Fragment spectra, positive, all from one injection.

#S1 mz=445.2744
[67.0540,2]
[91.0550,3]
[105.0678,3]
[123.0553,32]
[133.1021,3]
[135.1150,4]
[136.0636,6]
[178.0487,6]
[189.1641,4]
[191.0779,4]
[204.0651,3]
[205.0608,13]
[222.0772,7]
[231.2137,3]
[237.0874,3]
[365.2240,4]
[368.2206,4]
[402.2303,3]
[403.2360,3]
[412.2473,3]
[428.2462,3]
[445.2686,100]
The ion is C25H37N2O5+. Another ion of the same compound would help confirm this. Observed at 277 s.
Peaks: 67.0540 = C5H7+ | 91.0550 = C7H7+ | 123.0553 = C6H7N2O+ | 136.0636 = C7H8N2O+• | 178.0487 = C9H8NO3+ | 189.1641 = C14H21+ | 204.0651 = C11H10NO3+ | 205.0608 = C10H9N2O3+ | 222.0772 = C11H12NO4+ | 237.0874 = C11H13N2O4+ | 365.2240 = C23H29N2O2+ (C2H8O3 lost) | 368.2206 = C23H30NO3+ (C2H7NO2 lost) | 403.2360 = C23H33NO5+• | 445.2686 = precursor

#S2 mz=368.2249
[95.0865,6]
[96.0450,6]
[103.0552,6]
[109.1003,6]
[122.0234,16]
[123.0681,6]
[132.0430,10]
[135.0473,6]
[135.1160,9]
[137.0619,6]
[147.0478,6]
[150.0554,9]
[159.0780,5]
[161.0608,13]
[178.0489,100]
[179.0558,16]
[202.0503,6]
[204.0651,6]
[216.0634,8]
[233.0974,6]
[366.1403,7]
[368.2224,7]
The ion is C23H30NO3+. Observed at 278 s.
Peaks: 96.0450 = C5H6NO+ | 109.1003 = C8H13+ | 122.0234 = C6H4NO2+ | 132.0430 = C8H6NO+ | 135.1160 = C10H15+ | 150.0554 = C8H8NO2+ | 178.0489 = C9H8NO3+ (C14H22 lost) | 202.0503 = C11H8NO3+ (C12H22 lost) | 204.0651 = C11H10NO3+ (C12H20 lost) | 368.2224 = precursor

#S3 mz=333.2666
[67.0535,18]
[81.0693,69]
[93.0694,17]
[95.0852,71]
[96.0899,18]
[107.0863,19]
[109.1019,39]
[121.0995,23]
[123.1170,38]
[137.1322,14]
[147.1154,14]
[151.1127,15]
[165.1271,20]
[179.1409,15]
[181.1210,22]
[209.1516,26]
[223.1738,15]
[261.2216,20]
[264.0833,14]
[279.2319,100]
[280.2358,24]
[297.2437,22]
Likely formula C18H36O5 ([M+H]+, ion C18H37O5+). Likely class: Fatty Acyls. Observed at 279 s.
Peaks: 67.0535 = C5H7+ | 81.0693 = C6H9+ | 93.0694 = C7H9+ | 95.0852 = C7H11+ | 107.0863 = C8H11+ | 109.1019 = C8H13+ | 123.1170 = C9H15+ | 137.1322 = C10H17+ (C8H20O5 lost) | 165.1271 = C11H17O+ (C7H20O4 lost) | 181.1210 = C11H17O2+ (C7H20O3 lost) | 261.2216 = C18H29O+ (H8O4 lost) | 279.2319 = C18H31O2+ (3 H2O lost) | 297.2437 = C18H33O3+ (2 H2O lost)

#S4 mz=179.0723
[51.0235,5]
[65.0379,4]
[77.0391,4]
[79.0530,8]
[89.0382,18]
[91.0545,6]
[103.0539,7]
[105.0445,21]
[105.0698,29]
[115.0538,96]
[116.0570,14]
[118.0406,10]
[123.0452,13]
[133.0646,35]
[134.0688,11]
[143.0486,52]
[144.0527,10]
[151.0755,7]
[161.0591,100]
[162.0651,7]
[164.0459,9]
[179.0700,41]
Level 3: related to the [M+H]+ ion of Asperochrin F, CC1OC(=O)c2c(ccc(O)c2O)C1O, with -O2 (-31.9898 Da). Formula C10H10O3, [M+H]+. The link is tentative. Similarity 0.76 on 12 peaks. Observed at 287 s.
Peaks: 91.0545 = C7H7+ (C3H4O3 lost) | 105.0698 = C8H9+ (C2H2O3 lost) | 115.0538 = C9H7+ (CH2O2 + H2O lost) | 133.0646 = C9H9O+ (CH2O2 lost) | 143.0486 = C10H7O+ (2 H2O lost) | 161.0591 = C10H9O2+ (H2O lost) | 179.0700 = precursor

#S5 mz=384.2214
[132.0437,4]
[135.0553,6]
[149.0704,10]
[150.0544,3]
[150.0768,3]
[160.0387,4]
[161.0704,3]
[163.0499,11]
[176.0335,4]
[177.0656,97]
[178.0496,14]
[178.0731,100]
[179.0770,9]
Unassigned. Observed at 289 s.

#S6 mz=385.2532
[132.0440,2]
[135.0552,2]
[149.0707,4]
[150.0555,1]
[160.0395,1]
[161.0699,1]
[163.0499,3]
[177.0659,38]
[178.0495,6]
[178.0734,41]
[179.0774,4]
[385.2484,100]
Likely formula C23H32N2O3 ([M+H]+, ion C23H33N2O3+). Likely class: Isoindoles and derivatives. Observed at 290 s.
Peaks: 132.0440 = C8H6NO+ | 135.0552 = C7H7N2O+ | 149.0707 = C8H9N2O+ | 163.0499 = C8H7N2O2+ | 177.0659 = C9H9N2O2+ | 178.0495 = C9H8NO3+ | 178.0734 = C9H10N2O2+• | 385.2484 = precursor
Candidates for C23H32N2O3 [M+H]+, with the chance of each: CC1CCC2C(C)(C)C(O)CCC2(C)C12Cc1c(O)cc3c(c1O2)CNC3=N, p=0.20 | CC1CCC2C(C)(C)C(O)CCC2(C)C12Cc1c(O)cc3c(c1O2)C(N)=NC3, p=0.18 | none of these, p=0.62

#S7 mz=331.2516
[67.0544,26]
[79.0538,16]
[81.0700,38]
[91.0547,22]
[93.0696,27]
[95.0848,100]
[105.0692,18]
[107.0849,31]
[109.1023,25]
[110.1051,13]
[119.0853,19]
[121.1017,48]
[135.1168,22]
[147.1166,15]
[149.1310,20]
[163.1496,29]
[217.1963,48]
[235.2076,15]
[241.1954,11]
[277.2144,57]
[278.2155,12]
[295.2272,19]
Likely formula C18H34O5 ([M+H]+, ion C18H35O5+). Observed at 292 s.
Peaks: 67.0544 = C5H7+ | 79.0538 = C6H7+ | 81.0700 = C6H9+ | 91.0547 = C7H7+ | 93.0696 = C7H9+ | 95.0848 = C7H11+ | 105.0692 = C8H9+ | 107.0849 = C8H11+ | 119.0853 = C9H11+ | 121.1017 = C9H13+ | 135.1168 = C10H15+ (C8H20O5 lost) | 147.1166 = C11H15+ (C7H20O5 lost) | 149.1310 = C11H17+ (C7H18O5 lost) | 241.1954 = C18H25+ (H10O5 lost) | 277.2144 = C18H29O2+ (3 H2O lost) | 295.2272 = C18H31O3+ (2 H2O lost)

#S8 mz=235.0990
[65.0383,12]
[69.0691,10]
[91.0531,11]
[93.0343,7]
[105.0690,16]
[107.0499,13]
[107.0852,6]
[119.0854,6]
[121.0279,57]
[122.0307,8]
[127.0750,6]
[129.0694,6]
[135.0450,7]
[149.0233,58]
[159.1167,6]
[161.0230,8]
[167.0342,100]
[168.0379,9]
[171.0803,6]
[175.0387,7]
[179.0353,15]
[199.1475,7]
The ion is C13H15O4+. Observed at 293 s.
Peaks: 65.0383 = C5H5+ (C8H10O4 lost) | 69.0691 = C5H9+ (C8H6O4 lost) | 91.0531 = C7H7+ (C6H8O4 lost) | 93.0343 = C6H5O+ (C7H10O3 lost) | 105.0690 = C8H9+ (C5H6O4 lost) | 107.0499 = C7H7O+ (C6H8O3 lost) | 107.0852 = C8H11+ (C5H4O4 lost) | 119.0854 = C9H11+ (C4H4O4 lost) | 121.0279 = C7H5O2+ (C6H10O2 lost) | 127.0750 = C7H11O2+ (C6H4O2 lost) | 129.0694 = C10H9+ (C3H6O4 lost) | 149.0233 = C8H5O3+ (C5H10O lost) | 161.0230 = C9H5O3+ (C4H10O lost) | 167.0342 = C8H7O4+ (C5H8 lost) | 171.0803 = C12H11O+ (CH2O2 + H2O lost) | 175.0387 = C10H7O3+ (C3H8O lost)

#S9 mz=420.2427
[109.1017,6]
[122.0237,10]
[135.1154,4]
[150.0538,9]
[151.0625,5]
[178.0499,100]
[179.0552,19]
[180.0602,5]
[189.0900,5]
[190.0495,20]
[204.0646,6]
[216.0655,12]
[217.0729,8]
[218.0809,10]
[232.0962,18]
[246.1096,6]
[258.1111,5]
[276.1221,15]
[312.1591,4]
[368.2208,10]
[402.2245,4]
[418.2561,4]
Likely formula C23H33NO6 ([M+H]+, ion C23H34NO6+). Observed at 294 s.
Peaks: 109.1017 = C8H13+ | 122.0237 = C6H4NO2+ | 135.1154 = C10H15+ | 150.0538 = C8H8NO2+ | 178.0499 = C9H8NO3+ | 189.0900 = C12H13O2+ | 190.0495 = C10H8NO3+ | 204.0646 = C11H10NO3+ | 216.0655 = C12H10NO3+ | 218.0809 = C12H12NO3+ | 232.0962 = C13H14NO3+ (C10H20O3 lost) | 258.1111 = C15H16NO3+ (C8H18O3 lost) | 276.1221 = C15H18NO4+ (C8H16O2 lost) | 402.2245 = C23H32NO5+ (H2O lost)

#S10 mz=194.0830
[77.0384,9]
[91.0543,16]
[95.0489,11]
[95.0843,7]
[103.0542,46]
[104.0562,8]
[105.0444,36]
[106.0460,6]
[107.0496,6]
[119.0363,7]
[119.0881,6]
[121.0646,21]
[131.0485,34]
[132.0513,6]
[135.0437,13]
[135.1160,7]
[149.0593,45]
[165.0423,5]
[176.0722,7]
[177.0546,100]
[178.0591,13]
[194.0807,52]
The ion is C10H12NO3+. Observed at 296 s.
Peaks: 77.0384 = C6H5+ (C4H7NO3 lost) | 91.0543 = C7H7+ (C3H5NO3 lost) | 95.0489 = C6H7O+ (C4H5NO2 lost) | 95.0843 = C7H11+ (C3HNO3 lost) | 103.0542 = C8H7+ (C2H5NO3 lost) | 121.0646 = C8H9O+ (C2H3NO2 lost) | 131.0485 = C9H7O+ (CH5NO2 lost) | 135.0437 = C8H7O2+ (C2H5NO lost) | 149.0593 = C9H9O2+ (CH3NO lost) | 177.0546 = C10H9O3+ (NH3 lost) | 194.0807 = precursor

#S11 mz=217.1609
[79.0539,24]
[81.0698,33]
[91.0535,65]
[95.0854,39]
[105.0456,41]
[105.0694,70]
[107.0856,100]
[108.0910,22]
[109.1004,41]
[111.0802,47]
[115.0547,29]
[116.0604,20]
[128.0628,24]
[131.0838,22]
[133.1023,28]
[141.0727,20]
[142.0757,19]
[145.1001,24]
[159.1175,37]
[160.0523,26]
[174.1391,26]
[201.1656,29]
The ion is C15H21O+. Observed at 303 s.
Peaks: 79.0539 = C6H7+ (C9H14O lost) | 81.0698 = C6H9+ (C9H12O lost) | 91.0535 = C7H7+ (C8H14O lost) | 95.0854 = C7H11+ (C8H10O lost) | 105.0694 = C8H9+ (C7H12O lost) | 107.0856 = C8H11+ (C7H10O lost) | 109.1004 = C8H13+ (C7H8O lost) | 111.0802 = C7H11O+ (C8H10 lost) | 115.0547 = C9H7+ (C6H14O lost) | 128.0628 = C10H8+• | 145.1001 = C11H13+ (C4H8O lost) | 159.1175 = C12H15+ (C3H6O lost) | 174.1391 = C13H18+•

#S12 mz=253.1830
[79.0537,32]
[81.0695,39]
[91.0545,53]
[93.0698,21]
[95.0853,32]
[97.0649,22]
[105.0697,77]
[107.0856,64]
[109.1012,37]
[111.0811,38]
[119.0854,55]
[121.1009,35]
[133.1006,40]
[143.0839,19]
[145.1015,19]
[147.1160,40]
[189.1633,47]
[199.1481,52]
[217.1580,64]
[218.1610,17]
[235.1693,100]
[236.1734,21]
Likely formula C15H24O3 ([M+H]+, ion C15H25O3+). Observed at 305 s.
Peaks: 79.0537 = C6H7+ (C9H18O3 lost) | 81.0695 = C6H9+ (C9H16O3 lost) | 91.0545 = C7H7+ (C8H18O3 lost) | 93.0698 = C7H9+ (C8H16O3 lost) | 95.0853 = C7H11+ (C8H14O3 lost) | 97.0649 = C6H9O+ (C9H16O2 lost) | 105.0697 = C8H9+ (C7H16O3 lost) | 107.0856 = C8H11+ (C7H14O3 lost) | 109.1012 = C8H13+ (C7H12O3 lost) | 111.0811 = C7H11O+ (C8H14O2 lost) | 119.0854 = C9H11+ (C6H14O3 lost) | 121.1009 = C9H13+ (C6H12O3 lost) | 133.1006 = C10H13+ (C5H12O3 lost) | 147.1160 = C11H15+ (C4H10O3 lost) | 189.1633 = C14H21+ (CH2O2 + H2O lost) | 199.1481 = C15H19+ (3 H2O lost) | 217.1580 = C15H21O+ (2 H2O lost) | 235.1693 = C15H23O2+ (H2O lost)

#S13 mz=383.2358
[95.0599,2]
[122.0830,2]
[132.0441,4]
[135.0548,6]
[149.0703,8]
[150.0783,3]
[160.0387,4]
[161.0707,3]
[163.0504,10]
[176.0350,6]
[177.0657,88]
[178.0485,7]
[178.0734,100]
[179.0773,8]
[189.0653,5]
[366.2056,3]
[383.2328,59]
Likely formula C23H30N2O3 ([M+H]+, ion C23H31N2O3+). Likely class: Isoindoles and derivatives. Observed at 308 s.
Peaks: 135.0548 = C7H7N2O+ | 149.0703 = C8H9N2O+ | 163.0504 = C8H7N2O2+ | 176.0350 = C9H6NO3+ | 177.0657 = C9H9N2O2+ | 178.0485 = C9H8NO3+ | 178.0734 = C9H10N2O2+• | 189.0653 = C10H9N2O2+ (C13H22O lost) | 383.2328 = precursor

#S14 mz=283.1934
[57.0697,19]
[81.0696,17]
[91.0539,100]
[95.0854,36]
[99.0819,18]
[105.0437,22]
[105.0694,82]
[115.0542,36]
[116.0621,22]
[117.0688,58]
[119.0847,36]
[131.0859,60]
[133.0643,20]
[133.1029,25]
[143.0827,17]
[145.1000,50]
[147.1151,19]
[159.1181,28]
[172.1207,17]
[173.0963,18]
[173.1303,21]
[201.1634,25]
Likely formula C16H26O4 ([M+H]+, ion C16H27O4+). Observed at 310 s.
Peaks: 57.0697 = C4H9+ | 81.0696 = C6H9+ | 91.0539 = C7H7+ (C9H20O4 lost) | 95.0854 = C7H11+ (C9H16O4 lost) | 105.0694 = C8H9+ (C8H18O4 lost) | 115.0542 = C9H7+ (C7H20O4 lost) | 116.0621 = C9H8+• | 117.0688 = C9H9+ (C7H18O4 lost) | 119.0847 = C9H11+ (C7H16O4 lost) | 131.0859 = C10H11+ (C6H16O4 lost) | 133.0643 = C9H9O+ (C7H18O3 lost) | 145.1000 = C11H13+ (C5H14O4 lost) | 201.1634 = C15H21+ (CH6O4 lost)

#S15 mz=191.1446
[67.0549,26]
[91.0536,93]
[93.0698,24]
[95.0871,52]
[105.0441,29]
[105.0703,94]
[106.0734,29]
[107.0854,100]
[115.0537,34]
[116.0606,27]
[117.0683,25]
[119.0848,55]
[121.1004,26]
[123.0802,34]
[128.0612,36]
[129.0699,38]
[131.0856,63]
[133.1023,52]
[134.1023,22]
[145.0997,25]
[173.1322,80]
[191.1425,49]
The ion is C13H19O+. Observed at 312 s.
Peaks: 67.0549 = C5H7+ (C8H12O lost) | 91.0536 = C7H7+ (C6H12O lost) | 93.0698 = C7H9+ (C6H10O lost) | 105.0703 = C8H9+ (C5H10O lost) | 107.0854 = C8H11+ (C5H8O lost) | 119.0848 = C9H11+ (C4H8O lost) | 121.1004 = C9H13+ (C4H6O lost) | 123.0802 = C8H11O+ (C5H8 lost) | 129.0699 = C10H9+ (C3H10O lost) | 131.0856 = C10H11+ (C3H8O lost) | 173.1322 = C13H17+ (H2O lost) | 191.1425 = precursor

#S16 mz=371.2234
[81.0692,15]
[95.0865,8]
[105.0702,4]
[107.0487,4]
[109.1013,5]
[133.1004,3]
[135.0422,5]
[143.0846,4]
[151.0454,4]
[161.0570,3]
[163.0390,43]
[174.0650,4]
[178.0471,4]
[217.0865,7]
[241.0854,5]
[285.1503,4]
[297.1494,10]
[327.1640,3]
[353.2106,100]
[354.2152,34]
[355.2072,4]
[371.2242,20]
The ion is C23H31O4+. Observed at 315 s.
Peaks: 81.0692 = C6H9+ | 105.0702 = C8H9+ | 107.0487 = C7H7O+ | 109.1013 = C8H13+ | 163.0390 = C9H7O3+ | 217.0865 = C13H13O3+ (C10H18O lost) | 241.0854 = C15H13O3+ (C8H18O lost) | 297.1494 = C19H21O3+ (C4H10O lost) | 353.2106 = C23H29O3+ (H2O lost) | 371.2242 = precursor
Candidates, with the chance of each: Daurichromenic acid, CC(C)=CCCC(C)=CCCC1(C)C=Cc2c(cc(C)c(C(=O)O)c2O)O1 as [M+H]+, p=0.10 | CC(C)=CCCC(C)=CCCC1(C)Oc2c(C=O)c(CO)cc(O)c2CC1O as [M+H-H2O]+, p=0.10 | none of these, p=0.80

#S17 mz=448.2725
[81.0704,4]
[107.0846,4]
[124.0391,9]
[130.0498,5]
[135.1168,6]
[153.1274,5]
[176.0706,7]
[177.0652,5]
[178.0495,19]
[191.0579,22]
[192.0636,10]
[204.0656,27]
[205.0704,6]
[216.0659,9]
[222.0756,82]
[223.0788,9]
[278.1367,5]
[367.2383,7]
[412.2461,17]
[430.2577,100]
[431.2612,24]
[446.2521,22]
Likely formula C25H37NO6 ([M+H]+, ion C25H38NO6+). Observed at 317 s.
Peaks: 81.0704 = C6H9+ | 107.0846 = C8H11+ | 124.0391 = C6H6NO2+ | 130.0498 = C5H8NO3+ | 135.1168 = C10H15+ | 153.1274 = C10H17O+ | 176.0706 = C10H10NO2+ | 178.0495 = C9H8NO3+ | 191.0579 = C10H9NO3+• | 204.0656 = C11H10NO3+ | 216.0659 = C12H10NO3+ | 222.0756 = C11H12NO4+ | 278.1367 = C15H20NO4+ (C10H18O2 lost) | 412.2461 = C25H34NO4+ (2 H2O lost) | 430.2577 = C25H36NO5+ (H2O lost)

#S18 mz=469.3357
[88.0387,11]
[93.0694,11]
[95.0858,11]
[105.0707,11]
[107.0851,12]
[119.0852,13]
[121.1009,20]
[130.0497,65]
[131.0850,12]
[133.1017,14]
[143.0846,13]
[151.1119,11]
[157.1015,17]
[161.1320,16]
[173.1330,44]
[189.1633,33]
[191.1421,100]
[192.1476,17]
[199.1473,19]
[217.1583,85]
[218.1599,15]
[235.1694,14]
The ion is C30H45O4+. Observed at 318 s.
Peaks: 93.0694 = C7H9+ | 95.0858 = C7H11+ | 105.0707 = C8H9+ | 107.0851 = C8H11+ | 119.0852 = C9H11+ | 121.1009 = C9H13+ | 131.0850 = C10H11+ | 133.1017 = C10H13+ | 143.0846 = C11H11+ | 151.1119 = C10H15O+ | 157.1015 = C12H13+ | 161.1320 = C12H17+ | 173.1330 = C13H17+ | 189.1633 = C14H21+ | 191.1421 = C13H19O+ | 199.1473 = C15H19+ | 217.1583 = C15H21O+ | 235.1694 = C15H23O2+

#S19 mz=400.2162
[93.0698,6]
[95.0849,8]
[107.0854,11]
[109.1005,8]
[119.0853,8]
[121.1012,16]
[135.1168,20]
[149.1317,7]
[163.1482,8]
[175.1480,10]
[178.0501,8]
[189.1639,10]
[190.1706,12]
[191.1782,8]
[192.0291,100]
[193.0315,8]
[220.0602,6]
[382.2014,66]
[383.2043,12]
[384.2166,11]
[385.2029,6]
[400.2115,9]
Likely formula C23H29NO5 ([M+H]+, ion C23H30NO5+). Observed at 320 s.
Peaks: 93.0698 = C7H9+ | 95.0849 = C7H11+ | 107.0854 = C8H11+ | 109.1005 = C8H13+ | 119.0853 = C9H11+ | 121.1012 = C9H13+ | 135.1168 = C10H15+ | 149.1317 = C11H17+ | 163.1482 = C12H19+ | 175.1480 = C13H19+ | 178.0501 = C9H8NO3+ | 189.1639 = C14H21+ | 190.1706 = C14H22+• | 191.1782 = C14H23+ | 192.0291 = C9H6NO4+ | 220.0602 = C11H10NO4+ (C12H20O lost) | 382.2014 = C23H28NO4+ (H2O lost) | 400.2115 = precursor
Candidates for C23H29NO5 [M+H]+, with the chance of each: Chartarlactam A, CC1CCC2C(C)(C)C(O)CCC2(C)C12Cc1c(O)cc3c(c1O2)C(=O)NC3=O, p=0.20 | Spirodihydrobenzofuranlactam V, CC1CCC2C(C)(C)C(O)CCC2(C)C12Cc1c(cc3c(c1O)C(=O)N=C3O)O2, p=0.06 | none of these, p=0.74

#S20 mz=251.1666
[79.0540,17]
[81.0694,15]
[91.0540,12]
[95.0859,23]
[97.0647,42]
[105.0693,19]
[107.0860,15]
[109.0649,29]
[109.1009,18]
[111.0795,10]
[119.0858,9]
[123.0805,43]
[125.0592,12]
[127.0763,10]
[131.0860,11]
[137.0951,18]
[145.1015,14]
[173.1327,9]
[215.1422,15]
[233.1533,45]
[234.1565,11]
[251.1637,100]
Likely formula C15H22O3 ([M+H]+, ion C15H23O3+). Observed at 321 s.
Peaks: 79.0540 = C6H7+ (C9H16O3 lost) | 81.0694 = C6H9+ (C9H14O3 lost) | 91.0540 = C7H7+ (C8H16O3 lost) | 95.0859 = C7H11+ (C8H12O3 lost) | 97.0647 = C6H9O+ (C9H14O2 lost) | 105.0693 = C8H9+ (C7H14O3 lost) | 107.0860 = C8H11+ (C7H12O3 lost) | 109.0649 = C7H9O+ (C8H14O2 lost) | 109.1009 = C8H13+ (C7H10O3 lost) | 111.0795 = C7H11O+ (C8H12O2 lost) | 119.0858 = C9H11+ (C6H12O3 lost) | 123.0805 = C8H11O+ (C7H12O2 lost) | 125.0592 = C7H9O2+ (C8H14O lost) | 131.0860 = C10H11+ (C5H12O3 lost) | 137.0951 = C9H13O+ (C6H10O2 lost) | 145.1015 = C11H13+ (C4H10O3 lost) | 173.1327 = C13H17+ (C2H6O3 lost) | 215.1422 = C15H19O+ (2 H2O lost) | 233.1533 = C15H21O2+ (H2O lost) | 251.1637 = precursor

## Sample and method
Sample origin: Stachybotrys
Acquired on: Xevo G2 Q-Tof
Treatment: alanine
Data set: Stachybotrys at
Accession: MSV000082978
